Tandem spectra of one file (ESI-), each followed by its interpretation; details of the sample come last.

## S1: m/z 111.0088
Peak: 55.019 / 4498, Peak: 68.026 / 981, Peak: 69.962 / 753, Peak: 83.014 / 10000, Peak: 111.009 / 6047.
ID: Likely formula C5H4O3 ([M-H]-, ion C5H3O3-). (p = 0.98). Elutes at 4.6 min. CE 30.
Peak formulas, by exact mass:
m/z 55.019 C3H3O- (C2O2 lost)
m/z 83.014 C4H3O2- (CO lost)
m/z 111.009 C5H3O3- (precursor)
Chance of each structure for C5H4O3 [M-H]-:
3-hydroxy-2H-pyran-2-one, O=c1occcc1O, p=0.07
2-hydroxyfuran-3-carbaldehyde, O=Cc1ccoc1O, p=0.06
5-hydroxyfuran-2-carbaldehyde, O=Cc1ccc(O)o1, p=0.06
3-hydroxyfuran-2-carbaldehyde, O=Cc1occc1O, p=0.04
5-hydroxycyclopent-3-ene-1,2-dione, O=C1C=CC(O)C1=O (in silico), p=0.04
none of these, p=0.73

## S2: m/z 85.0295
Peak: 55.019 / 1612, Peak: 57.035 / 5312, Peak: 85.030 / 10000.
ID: Likely formula C4H6O2 ([M-H]-, ion C4H5O2-). (p = 0.99). Elutes at 4.5 min. CE 10.
Peak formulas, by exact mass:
m/z 55.019 C3H3O- (CH2O lost)
m/z 57.035 C3H5O- (CO lost)
m/z 85.030 C4H5O2- (precursor)
Chance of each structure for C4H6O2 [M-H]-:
Methacrylic acid, C=C(C)C(=O)O, p=0.33
Crotonic acid, CC=CC(=O)O, p=0.14
none of these, p=0.53

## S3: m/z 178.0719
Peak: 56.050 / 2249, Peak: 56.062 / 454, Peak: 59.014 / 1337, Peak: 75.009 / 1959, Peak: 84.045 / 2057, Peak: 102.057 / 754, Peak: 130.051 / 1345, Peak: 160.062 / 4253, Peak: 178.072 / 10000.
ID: Composition C6H12NO5-; not identified further. (p = 1.00). Elutes at 4.7 min. CE 30.
Peak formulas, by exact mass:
m/z 56.050 C3H6N-
m/z 59.014 C2H3O2-
m/z 75.009 C2H3O3-
m/z 84.045 C4H6NO- (C2H6O4 lost)
m/z 102.057 C4H8NO2- (C2H4O3 lost)
m/z 130.051 C5H8NO3- (CH4O2 lost)
m/z 160.062 C6H10NO4- (H2O lost)
m/z 178.072 C6H12NO5- (precursor)
Chance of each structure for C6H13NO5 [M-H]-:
Tricine, O=C(O)CNC(CO)(CO)CO, p=0.49
2-(2,3,4-trihydroxybutylamino)acetic acid, O=C(O)CNCC(O)C(O)CO, p=0.13
O=C(O)C[N+]([O-])(CCO)CCO (in silico), p=0.03
none of these, p=0.35

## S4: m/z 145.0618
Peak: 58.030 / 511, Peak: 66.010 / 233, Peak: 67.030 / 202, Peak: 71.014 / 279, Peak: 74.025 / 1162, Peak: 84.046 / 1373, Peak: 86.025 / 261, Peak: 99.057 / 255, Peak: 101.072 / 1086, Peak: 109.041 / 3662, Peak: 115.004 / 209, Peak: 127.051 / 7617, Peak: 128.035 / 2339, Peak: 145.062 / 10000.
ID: [M-H]-, C5H10N2O3, NC(=O)CCC(N)C(=O)O, Glutamine [level 2] The spectrum does not separate it from Ala-gly (CC(N)C(=O)NCC(=O)O). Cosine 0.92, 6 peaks. Elutes at 4.5 min. CE 30.
Peak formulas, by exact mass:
m/z 74.025 C2H4NO2- (C3H5NO lost)
m/z 84.046 C4H6NO- (CH3NO2 lost)
m/z 101.072 C4H9N2O- (CO2 lost)
m/z 109.041 C5H5N2O- (2 H2O lost)
m/z 127.051 C5H7N2O2- (H2O lost)
m/z 128.035 C5H6NO3- (NH3 lost)
m/z 145.062 C5H9N2O3- (precursor)

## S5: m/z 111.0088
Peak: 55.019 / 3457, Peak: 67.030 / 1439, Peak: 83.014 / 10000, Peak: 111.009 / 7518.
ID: Composition C5H3O3-; not identified further. Possibly formed in the source. (p = 1.00). Elutes at 4.7 min. CE 30.
Peak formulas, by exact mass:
m/z 55.019 C3H3O- (C2O2 lost)
m/z 83.014 C4H3O2- (CO lost)
m/z 111.009 C5H3O3- (precursor)

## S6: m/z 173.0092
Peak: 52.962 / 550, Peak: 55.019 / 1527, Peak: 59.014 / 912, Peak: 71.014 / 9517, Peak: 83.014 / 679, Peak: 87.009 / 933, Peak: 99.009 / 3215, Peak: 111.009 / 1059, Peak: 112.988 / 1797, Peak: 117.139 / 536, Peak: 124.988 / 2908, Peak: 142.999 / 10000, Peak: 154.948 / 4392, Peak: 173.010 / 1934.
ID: Level 2: Dehydroascorbic acid | C6H6O6 | [M-H]- | OCC(O)C1OC(=O)C(=O)C1=O. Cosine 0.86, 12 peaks. Elutes at 4.5 min. CE 40.
Peak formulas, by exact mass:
m/z 55.019 C3H3O-
m/z 59.014 C2H3O2- acetate or sugar cross-ring ion
m/z 71.014 C3H3O2-
m/z 83.014 C4H3O2- (C2H2O4 lost)
m/z 87.009 C3H3O3- (C3H2O3 lost)
m/z 99.009 C4H3O3- (C2H2O3 lost)
m/z 111.009 C5H3O3- (CH2O3 lost)
m/z 112.988 C4HO4- (piece *C1OC(=O)C(=O)C1=O)
m/z 142.999 C5H3O5- (CH2O lost)
m/z 173.010 C6H5O6- (precursor)

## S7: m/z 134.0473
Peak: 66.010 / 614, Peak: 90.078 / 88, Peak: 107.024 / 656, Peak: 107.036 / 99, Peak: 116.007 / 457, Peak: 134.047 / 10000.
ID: Likely formula C5H5N5 ([M-H]-, ion C5H4N5-). (p = 0.91). Elutes at 4.5 min. CE 10.
Peak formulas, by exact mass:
m/z 107.036 C4H3N4- (HCN lost)
m/z 134.047 C5H4N5- (precursor)
Chance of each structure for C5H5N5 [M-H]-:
Adenine, Nc1nc[nH]c2ncnc1-2, p=0.12
none of these, p=0.88

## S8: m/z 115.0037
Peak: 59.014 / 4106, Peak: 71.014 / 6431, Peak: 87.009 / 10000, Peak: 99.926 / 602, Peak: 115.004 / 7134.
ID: Likely formula C4H4O4 ([M-H]-, ion C4H3O4-). (p = 0.99). Elutes at 4.7 min. CE 10.
Peak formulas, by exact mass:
m/z 59.014 C2H3O2- (C2O2 lost)
m/z 71.014 C3H3O2- (CO2 lost)
m/z 87.009 C3H3O3- (CO lost)
m/z 115.004 C4H3O4- (precursor)
Chance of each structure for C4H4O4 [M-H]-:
2-formyloxyprop-2-enoic acid, C=C(OC=O)C(=O)O, p=0.08
3,3-dihydroxyfuran-2-one, O=C1OC=CC1(O)O, p=0.07
Formylpyruvate, O=CCC(=O)C(=O)O, p=0.04
none of these, p=0.81

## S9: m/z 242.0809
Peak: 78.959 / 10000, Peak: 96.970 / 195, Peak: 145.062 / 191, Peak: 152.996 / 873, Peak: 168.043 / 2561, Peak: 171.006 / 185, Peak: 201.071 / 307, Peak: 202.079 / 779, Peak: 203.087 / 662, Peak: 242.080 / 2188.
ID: Composition C7H17NO6P-; not identified further. (p = 1.00). Elutes at 4.6 min. CE 50.
Peak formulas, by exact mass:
m/z 78.959 O3P-
m/z 152.996 C3H6O5P- (C4H11NO lost)
m/z 168.043 C4H11NO4P- (C3H6O2 lost)
m/z 242.080 C7H17NO6P- (precursor)

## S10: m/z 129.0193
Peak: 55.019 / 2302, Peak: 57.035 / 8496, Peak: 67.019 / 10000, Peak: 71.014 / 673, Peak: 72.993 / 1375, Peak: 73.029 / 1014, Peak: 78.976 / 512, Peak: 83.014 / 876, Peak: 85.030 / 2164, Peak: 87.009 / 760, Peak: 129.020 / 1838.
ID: Composition C5H5O4-; not identified further. (p = 1.00). Elutes at 4.7 min. CE 50.
Peak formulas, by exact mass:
m/z 55.019 C3H3O- (C2H2O3 lost)
m/z 57.035 C3H5O- (C2O3 lost)
m/z 67.019 C4H3O- (CH2O3 lost)
m/z 71.014 C3H3O2- (C2H2O2 lost)
m/z 72.993 C2HO3- (C3H4O lost)
m/z 73.029 C3H5O2- (C2O2 lost)
m/z 83.014 C4H3O2- (CH2O2 lost)
m/z 85.030 C4H5O2- (CO2 lost)
m/z 87.009 C3H3O3- (C2H2O lost)
m/z 129.020 C5H5O4- (precursor)

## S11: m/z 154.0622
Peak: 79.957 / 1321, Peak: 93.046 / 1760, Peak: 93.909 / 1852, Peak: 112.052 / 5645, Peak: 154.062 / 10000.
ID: Likely formula C6H9N3O2 ([M-H]-, ion C6H8N3O2-). (p = 0.97). Elutes at 4.7 min. CE 30.
Peak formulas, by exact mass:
m/z 93.046 C5H5N2- (CH3NO2 lost)
m/z 112.052 C4H6N3O- (C2H2O lost)
m/z 154.062 C6H8N3O2- (precursor)
Chance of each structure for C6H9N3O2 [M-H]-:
histidine, NC(Cc1c[nH]cn1)C(=O)O, p=0.30
none of these, p=0.70

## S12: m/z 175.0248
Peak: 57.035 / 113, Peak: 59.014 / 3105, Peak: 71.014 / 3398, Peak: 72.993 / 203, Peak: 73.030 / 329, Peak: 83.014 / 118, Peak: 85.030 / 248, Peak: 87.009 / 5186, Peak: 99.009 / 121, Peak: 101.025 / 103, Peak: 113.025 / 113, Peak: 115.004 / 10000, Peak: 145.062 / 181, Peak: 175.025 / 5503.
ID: Putatively Ascorbic acid (C6H8O6, [M-H]-): O=C1OC(C(O)CO)C(O)=C1O The spectrum does not separate it from OCC(O)c1oc(O)c(O)c1O. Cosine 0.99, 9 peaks. Elutes at 4.6 min. CE 30.
Peak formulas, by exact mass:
m/z 57.035 C3H5O-
m/z 59.014 C2H3O2-
m/z 71.014 C3H3O2-
m/z 72.993 C2HO3-
m/z 73.030 C3H5O2-
m/z 83.014 C4H3O2- (C2H4O4 lost)
m/z 85.030 C4H5O2- (C2H2O4 lost)
m/z 87.009 C3H3O3- (C3H4O3 lost)
m/z 99.009 C4H3O3- (C2H4O3 lost)
m/z 101.025 C4H5O3- (C2H2O3 lost)
m/z 113.025 C5H5O3- (CH2O3 lost)
m/z 115.004 C4H3O4- (C2H4O2 lost)
m/z 175.025 C6H7O6- (precursor)

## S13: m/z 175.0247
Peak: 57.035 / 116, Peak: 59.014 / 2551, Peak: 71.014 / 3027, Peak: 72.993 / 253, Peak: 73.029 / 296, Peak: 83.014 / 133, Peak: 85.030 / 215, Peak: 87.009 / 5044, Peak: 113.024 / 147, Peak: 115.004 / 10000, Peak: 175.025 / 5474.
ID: Putatively Ascorbic acid (C6H8O6, [M-H]-): O=C1OC(C(O)CO)C(O)=C1O Could also be OCC(O)c1oc(O)c(O)c1O. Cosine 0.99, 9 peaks. Elutes at 4.6 min. CE 30.
Peak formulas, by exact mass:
m/z 59.014 C2H3O2-
m/z 71.014 C3H3O2-
m/z 72.993 C2HO3-
m/z 73.029 C3H5O2-
m/z 83.014 C4H3O2- (C2H4O4 lost)
m/z 85.030 C4H5O2- (C2H2O4 lost)
m/z 87.009 C3H3O3- (C3H4O3 lost)
m/z 113.024 C5H5O3- (CH2O3 lost)
m/z 115.004 C4H3O4- (C2H4O2 lost)
m/z 175.025 C6H7O6- (precursor)

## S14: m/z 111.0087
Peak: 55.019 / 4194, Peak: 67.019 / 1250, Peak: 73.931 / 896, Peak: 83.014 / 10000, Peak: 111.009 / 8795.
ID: Likely formula C5H4O3 ([M-H]-, ion C5H3O3-). (p = 0.97). Elutes at 4.5 min. CE 30.
Peak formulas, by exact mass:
m/z 55.019 C3H3O- (C2O2 lost)
m/z 67.019 C4H3O- (CO2 lost)
m/z 83.014 C4H3O2- (CO lost)
m/z 111.009 C5H3O3- (precursor)
Chance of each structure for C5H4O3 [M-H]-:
3-hydroxycyclopent-3-ene-1,2-dione, O=C1CC=C(O)C1=O, p=0.18
4-hydroxyfuran-2-carbaldehyde, O=Cc1cc(O)co1, p=0.15
2-hydroxyfuran-3-carbaldehyde, O=Cc1ccoc1O, p=0.09
3-hydroxy-2H-pyran-2-one, O=c1occcc1O, p=0.06
3-hydroxyfuran-2-carbaldehyde, O=Cc1occc1O, p=0.05
none of these, p=0.47

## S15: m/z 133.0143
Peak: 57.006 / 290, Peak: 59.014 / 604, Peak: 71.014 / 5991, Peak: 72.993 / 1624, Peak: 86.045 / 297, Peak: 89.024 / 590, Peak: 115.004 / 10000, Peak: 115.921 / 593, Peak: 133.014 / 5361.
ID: Composition C4H5O5-; not identified further. (p = 1.00). Elutes at 4.6 min. CE 40.
Peak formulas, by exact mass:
m/z 59.014 C2H3O2- (C2H2O3 lost)
m/z 71.014 C3H3O2- (CH2O3 lost)
m/z 72.993 C2HO3- (C2H4O2 lost)
m/z 89.024 C3H5O3- (CO2 lost)
m/z 115.004 C4H3O4- (H2O lost)
m/z 133.014 C4H5O5- (precursor)

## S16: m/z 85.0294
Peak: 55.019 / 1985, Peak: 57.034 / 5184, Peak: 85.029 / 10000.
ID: Likely formula C4H6O2 ([M-H]-, ion C4H5O2-). (p = 0.99). Elutes at 4.6 min. CE 10.
Peak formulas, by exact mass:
m/z 55.019 C3H3O- (CH2O lost)
m/z 57.034 C3H5O- (CO lost)
m/z 85.029 C4H5O2- (precursor)
Chance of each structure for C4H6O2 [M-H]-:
Methacrylic acid, C=C(C)C(=O)O, p=0.33
Crotonic acid, CC=CC(=O)O, p=0.14
none of these, p=0.53

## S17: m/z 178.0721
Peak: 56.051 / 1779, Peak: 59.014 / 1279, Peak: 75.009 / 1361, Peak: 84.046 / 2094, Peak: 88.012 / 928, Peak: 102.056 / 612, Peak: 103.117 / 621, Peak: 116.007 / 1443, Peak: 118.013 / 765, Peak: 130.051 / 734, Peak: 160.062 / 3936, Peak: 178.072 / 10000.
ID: Composition C6H12NO5-; not identified further. (p = 1.00). Elutes at 4.6 min. CE 30.
Peak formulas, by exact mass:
m/z 56.051 C3H6N-
m/z 59.014 C2H3O2-
m/z 75.009 C2H3O3-
m/z 84.046 C4H6NO- (C2H6O4 lost)
m/z 102.056 C4H8NO2- (C2H4O3 lost)
m/z 130.051 C5H8NO3- (CH4O2 lost)
m/z 160.062 C6H10NO4- (H2O lost)
m/z 178.072 C6H12NO5- (precursor)
Chance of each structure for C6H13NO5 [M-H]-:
Tricine, O=C(O)CNC(CO)(CO)CO, p=0.47
2-(2,3,4-trihydroxybutylamino)acetic acid, O=C(O)CNCC(O)C(O)CO, p=0.13
O=C(O)C[N+]([O-])(CCO)CCO (in silico), p=0.03
none of these, p=0.37

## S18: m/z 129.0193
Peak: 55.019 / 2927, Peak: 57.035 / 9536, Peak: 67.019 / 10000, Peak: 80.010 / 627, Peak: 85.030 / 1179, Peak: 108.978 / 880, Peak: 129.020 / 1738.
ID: Composition C5H5O4-; not identified further. (p = 1.00). Elutes at 4.6 min. CE 50.
Peak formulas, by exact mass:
m/z 55.019 C3H3O- (C2H2O3 lost)
m/z 57.035 C3H5O- (C2O3 lost)
m/z 67.019 C4H3O- (CH2O3 lost)
m/z 85.030 C4H5O2- (CO2 lost)
m/z 129.020 C5H5O4- (precursor)

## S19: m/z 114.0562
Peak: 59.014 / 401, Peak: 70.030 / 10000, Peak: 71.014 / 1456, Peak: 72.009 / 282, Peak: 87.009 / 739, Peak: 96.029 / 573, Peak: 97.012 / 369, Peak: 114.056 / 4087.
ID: Composition C5H8NO2-; not identified further. (p = 0.95). Elutes at 4.6 min. CE 40.
Peak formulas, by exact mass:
m/z 59.014 C2H3O2- (C3H5N lost)
m/z 70.030 C3H4NO- (C2H4O lost)
m/z 71.014 C3H3O2- (C2H5N lost)
m/z 114.056 C5H8NO2- (precursor)

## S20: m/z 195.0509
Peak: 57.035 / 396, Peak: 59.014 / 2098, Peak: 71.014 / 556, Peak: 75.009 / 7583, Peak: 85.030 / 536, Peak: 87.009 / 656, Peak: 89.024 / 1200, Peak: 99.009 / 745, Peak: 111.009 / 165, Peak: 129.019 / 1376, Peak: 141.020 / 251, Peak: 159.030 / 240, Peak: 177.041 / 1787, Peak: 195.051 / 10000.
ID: Formula C6H12O7, ion [M-H]-. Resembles Gluconic acid (O=C(O)C(O)C(O)C(O)C(O)CO) but not peak for peak; possibly an isomer. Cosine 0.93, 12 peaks. Elutes at 4.5 min. CE 30.
Peak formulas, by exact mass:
m/z 57.035 C3H5O-
m/z 59.014 C2H3O2-
m/z 71.014 C3H3O2-
m/z 75.009 C2H3O3-
m/z 85.030 C4H5O2-
m/z 87.009 C3H3O3-
m/z 89.024 C3H5O3-
m/z 99.009 C4H3O3- (C2H8O4 lost)
m/z 129.019 C5H5O4- (CH6O3 lost)
m/z 159.030 C6H7O5- (2 H2O lost)
m/z 177.041 C6H9O6- (H2O lost)
m/z 195.051 C6H11O7- (precursor)

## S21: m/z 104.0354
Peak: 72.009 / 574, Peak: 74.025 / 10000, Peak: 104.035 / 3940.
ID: [M-H]- of C3H7NO3: SERINE, NC(CO)C(=O)O. (p = 0.91). Elutes at 4.6 min. CE 50.
Peak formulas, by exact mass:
m/z 72.009 C2H2NO2- (CH4O lost)
m/z 74.025 C2H4NO2- glycinate
m/z 104.035 C3H6NO3- (precursor)
Chance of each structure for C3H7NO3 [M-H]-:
SERINE, NC(CO)C(=O)O, p=0.91
none of these, p=0.09

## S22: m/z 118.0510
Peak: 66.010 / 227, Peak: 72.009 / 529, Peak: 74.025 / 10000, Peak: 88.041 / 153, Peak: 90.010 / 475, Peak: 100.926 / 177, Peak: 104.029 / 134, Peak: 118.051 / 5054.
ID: [M-H]- of C4H9NO3: threonine, CC(O)C(N)C(=O)O. (p = 0.91). Elutes at 4.5 min. CE 25.
Peak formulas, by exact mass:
m/z 72.009 C2H2NO2- (C2H6O lost)
m/z 74.025 C2H4NO2- glycinate
m/z 118.051 C4H8NO3- (precursor)
Chance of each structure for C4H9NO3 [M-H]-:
threonine, CC(O)C(N)C(=O)O, p=0.91
none of these, p=0.09

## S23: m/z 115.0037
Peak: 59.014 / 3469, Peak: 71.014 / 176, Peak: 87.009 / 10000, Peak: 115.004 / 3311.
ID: Likely formula C4H4O4 ([M-H]-, ion C4H3O4-). (p = 0.99). Elutes at 4.5 min. CE 10.
Peak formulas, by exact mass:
m/z 59.014 C2H3O2- (C2O2 lost)
m/z 87.009 C3H3O3- (CO lost)
m/z 115.004 C4H3O4- (precursor)
Chance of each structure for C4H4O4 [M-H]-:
2-formyloxyprop-2-enoic acid, C=C(OC=O)C(=O)O, p=0.08
3,3-dihydroxyfuran-2-one, O=C1OC=CC1(O)O, p=0.07
Formylpyruvate, O=CCC(=O)C(=O)O, p=0.04
none of these, p=0.81

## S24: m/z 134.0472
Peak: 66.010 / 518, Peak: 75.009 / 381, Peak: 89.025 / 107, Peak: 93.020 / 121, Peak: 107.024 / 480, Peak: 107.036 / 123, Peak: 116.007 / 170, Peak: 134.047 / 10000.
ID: Composition C5H4N5-; not identified further. (p = 1.00). Elutes at 4.6 min. CE 10.
Peak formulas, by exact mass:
m/z 107.036 C4H3N4- (HCN lost)
m/z 134.047 C5H4N5- (precursor)

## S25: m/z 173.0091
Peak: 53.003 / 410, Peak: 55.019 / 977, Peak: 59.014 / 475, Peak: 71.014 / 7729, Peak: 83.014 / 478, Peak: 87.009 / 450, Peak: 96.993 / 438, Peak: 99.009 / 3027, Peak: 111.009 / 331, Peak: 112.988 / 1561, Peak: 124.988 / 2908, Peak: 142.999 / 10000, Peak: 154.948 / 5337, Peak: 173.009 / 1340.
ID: Putatively Dehydroascorbic acid (C6H6O6, [M-H]-): C1(=O)OC(C(O)CO)C(=O)C1=O A positional isomer or stereoisomer could give the same spectrum. Elutes at 4.6 min. CE 40.
Peak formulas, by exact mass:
m/z 53.003 C3HO-
m/z 55.019 C3H3O-
m/z 59.014 C2H3O2- acetate or sugar cross-ring ion
m/z 71.014 C3H3O2-
m/z 83.014 C4H3O2- (C2H2O4 lost)
m/z 87.009 C3H3O3- (C3H2O3 lost)
m/z 96.993 C4HO3- (C2H4O3 lost)
m/z 99.009 C4H3O3- (C2H2O3 lost)
m/z 111.009 C5H3O3- (CH2O3 lost)
m/z 112.988 C4HO4- (piece *C1OC(=O)C(=O)C1=O)
m/z 142.999 C5H3O5- (CH2O lost)
m/z 173.009 C6H5O6- (precursor)

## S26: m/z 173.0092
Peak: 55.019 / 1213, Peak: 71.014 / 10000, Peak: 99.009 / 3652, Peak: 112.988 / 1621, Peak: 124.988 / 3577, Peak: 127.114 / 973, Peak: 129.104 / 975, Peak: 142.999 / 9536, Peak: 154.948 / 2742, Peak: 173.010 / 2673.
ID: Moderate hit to Dehydroascorbic acid, O=C1C(=O)C(=O)OC1C(O)CO; C6H6O6 as [M-H]-. The formula is firmer than the structure. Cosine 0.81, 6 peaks. Elutes at 4.7 min. CE 40.
Peak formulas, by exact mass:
m/z 55.019 C3H3O-
m/z 71.014 C3H3O2-
m/z 99.009 C4H3O3- (C2H2O3 lost)
m/z 112.988 C4HO4- (C2H4O2 lost)
m/z 142.999 C5H3O5- (CH2O lost)
m/z 173.010 C6H5O6- (precursor)

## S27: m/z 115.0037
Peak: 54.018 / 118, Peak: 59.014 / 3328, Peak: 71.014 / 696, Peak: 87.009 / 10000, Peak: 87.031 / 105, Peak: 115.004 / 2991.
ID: Composition C4H3O4-; not identified further. (p = 1.00). Elutes at 4.6 min. CE 10.
Peak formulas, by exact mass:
m/z 59.014 C2H3O2- (C2O2 lost)
m/z 71.014 C3H3O2- (CO2 lost)
m/z 87.009 C3H3O3- (CO lost)
m/z 115.004 C4H3O4- (precursor)

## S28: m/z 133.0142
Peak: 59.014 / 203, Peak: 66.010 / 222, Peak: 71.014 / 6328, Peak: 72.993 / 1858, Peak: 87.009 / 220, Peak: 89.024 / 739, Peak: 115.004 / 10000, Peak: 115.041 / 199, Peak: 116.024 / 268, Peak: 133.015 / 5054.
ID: Composition C4H5O5-; not identified further. (p = 1.00). Elutes at 4.7 min. CE 40.
Peak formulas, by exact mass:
m/z 71.014 C3H3O2- (CH2O3 lost)
m/z 72.993 C2HO3- (C2H4O2 lost)
m/z 89.024 C3H5O3- (CO2 lost)
m/z 115.004 C4H3O4- (H2O lost)
m/z 133.015 C4H5O5- (precursor)

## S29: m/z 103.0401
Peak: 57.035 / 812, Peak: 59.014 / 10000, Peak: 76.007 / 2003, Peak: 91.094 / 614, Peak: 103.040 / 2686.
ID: Composition C4H7O3-; not identified further. (p = 1.00). Elutes at 4.5 min. CE 40.
Peak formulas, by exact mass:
m/z 57.035 C3H5O- (CH2O2 lost)
m/z 59.014 C2H3O2- (C2H4O lost)
m/z 103.040 C4H7O3- (precursor)

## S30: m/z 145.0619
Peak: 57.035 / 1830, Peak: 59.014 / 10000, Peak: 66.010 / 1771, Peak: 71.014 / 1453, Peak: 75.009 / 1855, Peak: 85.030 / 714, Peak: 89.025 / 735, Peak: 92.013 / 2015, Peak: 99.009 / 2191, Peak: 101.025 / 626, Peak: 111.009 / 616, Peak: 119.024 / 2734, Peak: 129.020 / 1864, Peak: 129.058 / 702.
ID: Composition C5H9N2O3-; not identified further. (p = 0.99). Elutes at 4.6 min. CE 30.
Peak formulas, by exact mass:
m/z 57.035 C3H5O- (C2H4N2O2 lost)
m/z 59.014 C2H3O2- (C3H6N2O lost)
m/z 71.014 C3H3O2- (C2H6N2O lost)
m/z 75.009 C2H3O3- (C3H6N2 lost)
m/z 85.030 C4H5O2- (CH4N2O lost)
m/z 89.025 C3H5O3- (C2H4N2 lost)
m/z 99.009 C4H3O3- (CH6N2 lost)
m/z 101.025 C4H5O3- (CH4N2 lost)
Chance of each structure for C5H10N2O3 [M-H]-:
Glutamine, NC(=O)CCC(N)C(=O)O, p=0.10
none of these, p=0.90

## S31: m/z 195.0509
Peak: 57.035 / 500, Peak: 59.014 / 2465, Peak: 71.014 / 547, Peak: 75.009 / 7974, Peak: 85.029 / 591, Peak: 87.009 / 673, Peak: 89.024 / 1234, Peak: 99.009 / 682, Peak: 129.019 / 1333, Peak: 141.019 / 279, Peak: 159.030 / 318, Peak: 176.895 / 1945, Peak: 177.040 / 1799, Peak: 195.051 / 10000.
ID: Level 3: C6H12O7 | [M-H]- | Gluconic acid or isomer | O=C(O)C(O)C(O)C(O)C(O)CO. Elutes at 4.4 min. CE 30.
Peak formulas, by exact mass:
m/z 57.035 C3H5O-
m/z 59.014 C2H3O2-
m/z 71.014 C3H3O2-
m/z 75.009 C2H3O3-
m/z 85.029 C4H5O2-
m/z 87.009 C3H3O3-
m/z 89.024 C3H5O3-
m/z 99.009 C4H3O3- (C2H8O4 lost)
m/z 129.019 C5H5O4- (CH6O3 lost)
m/z 141.019 C6H5O4- (3 H2O lost)
m/z 159.030 C6H7O5- (2 H2O lost)
m/z 177.040 C6H9O6- (H2O lost)
m/z 195.051 C6H11O7- (precursor)

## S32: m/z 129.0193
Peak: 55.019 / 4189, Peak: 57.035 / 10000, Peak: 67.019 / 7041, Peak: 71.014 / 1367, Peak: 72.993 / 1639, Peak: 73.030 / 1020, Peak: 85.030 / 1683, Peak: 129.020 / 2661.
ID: Composition C5H5O4-; not identified further. (p = 1.00). Elutes at 4.5 min. CE 50.
Peak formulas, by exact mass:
m/z 55.019 C3H3O- (C2H2O3 lost)
m/z 57.035 C3H5O- (C2O3 lost)
m/z 67.019 C4H3O- (CH2O3 lost)
m/z 71.014 C3H3O2- (C2H2O2 lost)
m/z 72.993 C2HO3- (C3H4O lost)
m/z 73.030 C3H5O2- (C2O2 lost)
m/z 85.030 C4H5O2- (CO2 lost)
m/z 129.020 C5H5O4- (precursor)

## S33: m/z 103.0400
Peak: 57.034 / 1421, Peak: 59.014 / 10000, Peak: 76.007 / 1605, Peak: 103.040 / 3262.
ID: Composition C4H7O3-; not identified further. (p = 1.00). Elutes at 4.6 min. CE 40.
Peak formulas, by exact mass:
m/z 57.034 C3H5O- (CH2O2 lost)
m/z 59.014 C2H3O2- (C2H4O lost)
m/z 103.040 C4H7O3- (precursor)

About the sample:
Acquired on: Thermo Orbitrap Exploris 120
This injection: run type: pooled QC; chromatography: HILIC; Premier ZHILIC column (2.1 × 100 mm, 1.7 μm); material: Colon
Study: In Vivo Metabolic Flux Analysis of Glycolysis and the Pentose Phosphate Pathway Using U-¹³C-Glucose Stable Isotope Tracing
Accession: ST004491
